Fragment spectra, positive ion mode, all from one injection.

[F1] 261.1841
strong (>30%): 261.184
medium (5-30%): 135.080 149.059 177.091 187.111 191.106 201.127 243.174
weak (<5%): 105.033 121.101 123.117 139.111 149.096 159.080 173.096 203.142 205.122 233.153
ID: Ion formula C17H25O2+; adduct and structure open. (p = 0.98). Retention time: 15.6 min.
Peak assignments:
  261.184 = C17H25O2+ (precursor)
  243.174 = C17H23O+
  233.153 = C15H21O2+
  205.122 = C13H17O2+
  203.142 = C14H19O+
  201.127 = C14H17O+
  191.106 = C12H15O2+
  187.111 = C13H15O+
  177.091 = C11H13O2+
  173.096 = C12H13O+
  159.080 = C11H11O+
  149.096 = C10H13O+
  149.059 = C9H9O2+
  139.111 = C9H15O+
  135.080 = C9H11O+
  123.117 = C9H15+
  121.101 = C9H13+
  105.033 = C7H5O+

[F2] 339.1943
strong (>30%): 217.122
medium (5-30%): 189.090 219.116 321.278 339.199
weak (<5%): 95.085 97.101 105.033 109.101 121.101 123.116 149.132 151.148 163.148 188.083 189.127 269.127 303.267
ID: Ion formula C22H27O3+; adduct and structure open. (p = 1.00). Retention time: 16.0 min.
Peak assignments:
  219.116 = C17H15+
  217.122 = C14H17O2+
  189.090 = C12H13O2+
  109.101 = C8H13+

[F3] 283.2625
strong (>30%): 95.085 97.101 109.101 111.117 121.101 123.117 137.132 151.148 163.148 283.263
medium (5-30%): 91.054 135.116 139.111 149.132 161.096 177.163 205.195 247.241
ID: C18H35O2+; most likely C18H34O2 as [M+H]+. No structure assigned. (p = 0.91). Retention time: 16.0 min.
Peak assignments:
  283.263 = C18H35O2+ (precursor)
  247.241 = C18H31+
  205.195 = C15H25+
  151.148 = C11H19+
  149.132 = C11H17+
  139.111 = C9H15O+
  137.132 = C10H17+
  135.116 = C10H15+
  123.117 = C9H15+
  121.101 = C9H13+
  111.117 = C8H15+
  109.101 = C8H13+
  97.101 = C7H13+
  95.085 = C7H11+
  91.054 = C7H7+

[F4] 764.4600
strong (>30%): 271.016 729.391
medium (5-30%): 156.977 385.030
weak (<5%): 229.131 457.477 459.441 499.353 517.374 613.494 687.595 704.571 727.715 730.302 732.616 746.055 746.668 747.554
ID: Unassigned. Retention time: 16.4 min.

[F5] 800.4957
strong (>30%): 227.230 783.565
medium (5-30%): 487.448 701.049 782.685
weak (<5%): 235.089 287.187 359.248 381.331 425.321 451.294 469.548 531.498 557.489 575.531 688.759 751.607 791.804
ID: No annotation. Retention time: 16.5 min.

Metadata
Organism or sample type: Homo sapiens
Acquired on: LTQ Orbitrap Velos
Material: primary human airway epithelial cells
Treatment: mock infection
Method: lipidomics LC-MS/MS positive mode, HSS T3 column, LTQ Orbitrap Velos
Time: 48 h
Project: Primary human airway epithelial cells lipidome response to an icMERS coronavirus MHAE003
